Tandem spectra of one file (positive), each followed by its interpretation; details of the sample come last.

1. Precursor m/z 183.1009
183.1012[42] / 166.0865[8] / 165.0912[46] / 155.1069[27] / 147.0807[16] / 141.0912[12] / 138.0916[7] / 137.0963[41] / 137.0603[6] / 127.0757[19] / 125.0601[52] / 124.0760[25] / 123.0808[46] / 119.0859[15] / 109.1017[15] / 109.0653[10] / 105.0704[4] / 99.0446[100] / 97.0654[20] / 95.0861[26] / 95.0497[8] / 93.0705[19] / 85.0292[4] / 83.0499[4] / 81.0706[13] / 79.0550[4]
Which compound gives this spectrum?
Composition C10H15O3+; not identified further. (p = 1.00). Eluted at 2.7 min.
Fragment ions: 183.1012 = C10H15O3+ precursor; 165.0912 = C10H13O2+; 155.1069 = C9H15O2+; 147.0807 = C10H11O+; 141.0912 = C8H13O2+; 137.0963 = C9H13O+; 137.0603 = C8H9O2+; 127.0757 = C7H11O2+; 125.0601 = C7H9O2+; 123.0808 = C8H11O+; 119.0859 = C9H11+; 109.1017 = C8H13+; 109.0653 = C7H9O+; 99.0446 = C5H7O2+; 97.0654 = C6H9O+; 95.0861 = C7H11+; 95.0497 = C6H7O+; 93.0705 = C7H9+; 83.0499 = C5H7O+; 81.0706 = C6H9+; 79.0550 = C6H7+

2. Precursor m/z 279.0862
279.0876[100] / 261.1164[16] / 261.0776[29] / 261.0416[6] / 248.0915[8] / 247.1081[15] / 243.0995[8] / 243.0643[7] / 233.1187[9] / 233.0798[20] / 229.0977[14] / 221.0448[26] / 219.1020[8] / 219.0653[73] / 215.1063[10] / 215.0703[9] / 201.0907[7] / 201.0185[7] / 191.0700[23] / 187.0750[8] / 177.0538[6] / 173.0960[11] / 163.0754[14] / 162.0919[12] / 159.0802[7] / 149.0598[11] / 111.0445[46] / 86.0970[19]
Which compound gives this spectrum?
Precursor ion composition C14H15O6+; no structure assigned. Eluted at 2.9 min.
Fragment ions: 279.0876 = C14H15O6+ precursor; 261.0776 = C14H13O5+; 221.0448 = C11H9O5+; 219.0653 = C12H11O4+; 215.0703 = C13H11O3+; 201.0907 = C13H13O2+; 191.0700 = C11H11O3+; 187.0750 = C12H11O2+; 173.0960 = C12H13O+; 163.0754 = C10H11O2+; 159.0802 = C11H11O+; 149.0598 = C9H9O2+; 111.0445 = C6H7O2+

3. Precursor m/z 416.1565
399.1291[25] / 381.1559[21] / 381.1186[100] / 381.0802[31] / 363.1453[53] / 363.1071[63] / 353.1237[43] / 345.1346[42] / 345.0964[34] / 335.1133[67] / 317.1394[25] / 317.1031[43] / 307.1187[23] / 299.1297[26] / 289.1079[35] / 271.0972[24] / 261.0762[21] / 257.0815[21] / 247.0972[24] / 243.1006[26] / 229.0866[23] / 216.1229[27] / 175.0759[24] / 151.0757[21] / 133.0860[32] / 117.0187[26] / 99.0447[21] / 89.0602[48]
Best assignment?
Composition C18H26NO10+; not identified further. (p = 1.00). Eluted at 2.9 min.
Fragment ions: 399.1291 = C18H23O10+; 381.1186 = C18H21O9+; 363.1071 = C18H19O8+; 353.1237 = C17H21O8+; 345.0964 = C18H17O7+; 335.1133 = C17H19O7+; 317.1031 = C17H17O6+; 307.1187 = C16H19O6+; 289.1079 = C16H17O5+; 271.0972 = C16H15O4+; 257.0815 = C15H13O4+; 247.0972 = C14H15O4+; 216.1229 = C10H18NO4+; 175.0759 = C11H11O2+; 151.0757 = C9H11O2+; 133.0860 = C6H13O3+; 117.0187 = C4H5O4+; 99.0447 = C5H7O2+; 89.0602 = C4H9O2+

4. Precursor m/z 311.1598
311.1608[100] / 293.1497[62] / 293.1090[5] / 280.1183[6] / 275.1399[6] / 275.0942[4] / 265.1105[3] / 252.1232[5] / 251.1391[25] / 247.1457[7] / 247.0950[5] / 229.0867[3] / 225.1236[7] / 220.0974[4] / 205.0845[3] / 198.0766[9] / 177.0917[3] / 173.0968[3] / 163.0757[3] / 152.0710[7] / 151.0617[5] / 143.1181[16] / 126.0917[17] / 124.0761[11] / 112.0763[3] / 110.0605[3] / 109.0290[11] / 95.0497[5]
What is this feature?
Ion formula probably C15H23N2O5+. Another ion of the same compound would help confirm this. (p = 0.86). Eluted at 2.7 min.
Fragment ions: 311.1608 = C15H23N2O5+ precursor; 293.1497 = C15H21N2O4+; 280.1183 = C14H18NO5+; 275.1399 = C15H19N2O3+; 252.1232 = C13H18NO4+; 251.1391 = C13H19N2O3+; 247.1457 = C14H19N2O2+; 229.0867 = C14H13O3+; 225.1236 = C11H17N2O3+; 220.0974 = C12H14NO3+; 198.0766 = C9H12NO4+; 177.0917 = C11H13O2+; 173.0968 = C12H13O+; 163.0757 = C10H11O2+; 152.0710 = C8H10NO2+; 143.1181 = C7H15N2O+; 126.0917 = C7H12NO+; 124.0761 = C7H10NO+; 112.0763 = C6H10NO+; 110.0605 = C6H8NO+; 109.0290 = C6H5O2+; 95.0497 = C6H7O+

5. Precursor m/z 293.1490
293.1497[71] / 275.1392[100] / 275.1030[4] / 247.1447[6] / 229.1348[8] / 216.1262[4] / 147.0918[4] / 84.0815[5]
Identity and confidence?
Composition C15H21N2O4+; not identified further. (p = 1.00). Eluted at 2.7 min.
Fragment ions: 293.1497 = C15H21N2O4+ precursor; 275.1392 = C15H19N2O3+; 247.1447 = C14H19N2O2+; 229.1348 = C14H17N2O+; 84.0815 = C5H10N+

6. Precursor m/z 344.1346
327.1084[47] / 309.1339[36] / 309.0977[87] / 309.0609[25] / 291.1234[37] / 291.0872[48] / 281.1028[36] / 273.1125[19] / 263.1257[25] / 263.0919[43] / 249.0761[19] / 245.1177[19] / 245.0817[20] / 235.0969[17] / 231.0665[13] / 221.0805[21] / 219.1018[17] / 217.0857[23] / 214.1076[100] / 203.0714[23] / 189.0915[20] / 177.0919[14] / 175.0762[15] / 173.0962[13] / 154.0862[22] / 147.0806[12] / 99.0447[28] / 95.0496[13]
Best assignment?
Composition C15H22NO8+; not identified further. (p = 1.00). Eluted at 2.6 min.
Fragment ions: 327.1084 = C15H19O8+; 309.0977 = C15H17O7+; 291.0872 = C15H15O6+; 281.1028 = C14H17O6+; 263.0919 = C14H15O5+; 249.0761 = C13H13O5+; 245.0817 = C14H13O4+; 235.0969 = C13H15O4+; 231.0665 = C13H11O4+; 221.0805 = C12H13O4+; 219.1018 = C13H15O3+; 217.0857 = C13H13O3+; 214.1076 = C10H16NO4+; 203.0714 = C12H11O3+; 189.0915 = C12H13O2+; 177.0919 = C11H13O2+; 175.0762 = C11H11O2+; 173.0962 = C12H13O+; 154.0862 = C8H12NO2+; 147.0806 = C10H11O+; 99.0447 = C5H7O2+; 95.0496 = C6H7O+

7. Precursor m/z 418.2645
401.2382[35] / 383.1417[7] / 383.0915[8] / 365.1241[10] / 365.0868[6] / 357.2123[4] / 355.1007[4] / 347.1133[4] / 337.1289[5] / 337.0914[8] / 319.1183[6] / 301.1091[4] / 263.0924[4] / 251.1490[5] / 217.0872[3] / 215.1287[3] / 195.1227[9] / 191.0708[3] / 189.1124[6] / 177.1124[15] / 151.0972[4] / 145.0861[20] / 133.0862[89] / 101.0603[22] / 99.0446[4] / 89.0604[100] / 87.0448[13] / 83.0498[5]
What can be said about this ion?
Likely formula C17H36O10 ([M+NH4]+, ion C17H40NO10+). (p = 0.98). Eluted at 2.8 min.
Fragment ions: 401.2382 = C17H37O10+; 195.1227 = C8H19O5+; 189.1124 = C9H17O4+; 177.1124 = C8H17O4+; 145.0861 = C7H13O3+; 133.0862 = C6H13O3+; 101.0603 = C5H9O2+; 89.0604 = C4H9O2+; 87.0448 = C4H7O2+; 83.0498 = C5H7O+

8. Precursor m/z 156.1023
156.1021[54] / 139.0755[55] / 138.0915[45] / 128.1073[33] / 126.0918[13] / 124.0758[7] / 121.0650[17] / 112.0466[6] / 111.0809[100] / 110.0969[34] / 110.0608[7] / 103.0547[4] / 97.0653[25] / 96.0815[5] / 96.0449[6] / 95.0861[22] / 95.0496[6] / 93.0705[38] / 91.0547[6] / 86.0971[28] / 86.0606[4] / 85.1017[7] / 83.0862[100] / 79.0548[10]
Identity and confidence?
Composition C8H14NO2+; not identified further. (p = 1.00). Eluted at 2.8 min.
Fragment ions: 156.1021 = C8H14NO2+ precursor; 139.0755 = C8H11O2+; 138.0915 = C8H12NO+; 128.1073 = C7H14NO+; 126.0918 = C7H12NO+; 124.0758 = C7H10NO+; 121.0650 = C8H9O+; 111.0809 = C7H11O+; 110.0969 = C7H12N+; 110.0608 = C6H8NO+; 103.0547 = C8H7+; 97.0653 = C6H9O+; 96.0815 = C6H10N+; 96.0449 = C5H6NO+; 95.0861 = C7H11+; 95.0496 = C6H7O+; 93.0705 = C7H9+; 91.0547 = C7H7+; 86.0971 = C5H12N+; 86.0606 = C4H8NO+; 85.1017 = C6H13+; 83.0862 = C6H11+; 79.0548 = C6H7+

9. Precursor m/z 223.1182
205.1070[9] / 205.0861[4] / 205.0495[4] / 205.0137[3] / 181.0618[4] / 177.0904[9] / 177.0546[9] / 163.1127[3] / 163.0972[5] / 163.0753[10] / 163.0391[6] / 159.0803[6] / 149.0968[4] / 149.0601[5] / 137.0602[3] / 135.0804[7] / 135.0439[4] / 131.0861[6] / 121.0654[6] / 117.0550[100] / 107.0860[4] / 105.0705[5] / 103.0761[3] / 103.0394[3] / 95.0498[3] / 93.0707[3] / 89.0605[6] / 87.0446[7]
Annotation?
Likely formula C9H18O6 ([M+H]+, ion C9H19O6+). (p = 0.94). Eluted at 2.6 min.
Fragment ions: 205.1070 = C9H17O5+; 163.0972 = C7H15O4+; 135.0439 = C8H7O2+; 121.0654 = C8H9O+; 117.0550 = C5H9O3+; 105.0705 = C8H9+; 89.0605 = C4H9O2+; 87.0446 = C4H7O2+

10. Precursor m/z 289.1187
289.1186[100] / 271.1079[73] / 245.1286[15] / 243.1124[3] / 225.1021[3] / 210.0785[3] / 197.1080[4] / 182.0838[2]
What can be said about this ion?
Likely formula C15H16N2O4 ([M+H]+, ion C15H17N2O4+). (p = 0.97). Eluted at 2.7 min.
Fragment ions: 289.1186 = C15H17N2O4+ precursor; 271.1079 = C15H15N2O3+; 245.1286 = C14H17N2O2+; 243.1124 = C14H15N2O2+; 225.1021 = C14H13N2O+; 197.1080 = C13H13N2+

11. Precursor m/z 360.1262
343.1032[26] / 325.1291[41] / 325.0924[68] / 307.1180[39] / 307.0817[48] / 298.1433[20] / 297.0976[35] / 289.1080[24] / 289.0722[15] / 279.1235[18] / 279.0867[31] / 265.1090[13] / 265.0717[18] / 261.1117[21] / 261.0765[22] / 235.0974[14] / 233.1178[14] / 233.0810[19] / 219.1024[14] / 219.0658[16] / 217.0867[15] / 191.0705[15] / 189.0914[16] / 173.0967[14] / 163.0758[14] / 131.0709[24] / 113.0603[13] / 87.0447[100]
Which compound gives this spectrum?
Likely formula C15H18O9 ([M+NH4]+, ion C15H22NO9+). (p = 0.97). Eluted at 2.7 min.
Fragment ions: 343.1032 = C15H19O9+; 325.0924 = C15H17O8+; 307.0817 = C15H15O7+; 297.0976 = C14H17O7+; 289.0722 = C15H13O6+; 279.0867 = C14H15O6+; 265.1090 = C14H17O5+; 265.0717 = C13H13O6+; 261.0765 = C14H13O5+; 235.0974 = C13H15O4+; 233.1178 = C14H17O3+; 233.0810 = C13H13O4+; 219.1024 = C13H15O3+; 219.0658 = C12H11O4+; 217.0867 = C13H13O3+; 191.0705 = C11H11O3+; 189.0914 = C12H13O2+; 173.0967 = C12H13O+; 163.0758 = C10H11O2+; 131.0709 = C6H11O3+; 113.0603 = C6H9O2+; 87.0447 = C4H7O2+

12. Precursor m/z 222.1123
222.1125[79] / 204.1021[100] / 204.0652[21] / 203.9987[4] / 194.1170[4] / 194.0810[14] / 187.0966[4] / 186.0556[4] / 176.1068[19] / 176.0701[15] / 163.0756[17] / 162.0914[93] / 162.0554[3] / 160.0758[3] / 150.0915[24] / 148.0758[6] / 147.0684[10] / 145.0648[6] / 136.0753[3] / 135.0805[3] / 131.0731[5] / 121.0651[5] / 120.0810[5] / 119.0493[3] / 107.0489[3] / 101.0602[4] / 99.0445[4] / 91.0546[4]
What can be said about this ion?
Likely formula C12H15NO3 ([M+H]+, ion C12H16NO3+). (p = 0.80). Eluted at 2.7 min.
Fragment ions: 222.1125 = C12H16NO3+ precursor; 204.1021 = C12H14NO2+; 194.0810 = C10H12NO3+; 176.1068 = C11H14NO+; 163.0756 = C10H11O2+; 162.0914 = C10H12NO+; 150.0915 = C9H12NO+; 148.0758 = C9H10NO+; 145.0648 = C10H9O+; 121.0651 = C8H9O+; 120.0810 = C8H10N+

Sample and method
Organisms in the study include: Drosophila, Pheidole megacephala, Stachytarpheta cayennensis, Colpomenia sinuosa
MS platform: Q Exactive
Extract: methanol (100%)
Method: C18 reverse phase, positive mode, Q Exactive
Latitude and longitude as deposited: 21.64 N, 158.06 W
Material: seawater dissolved organic matter
Dataset: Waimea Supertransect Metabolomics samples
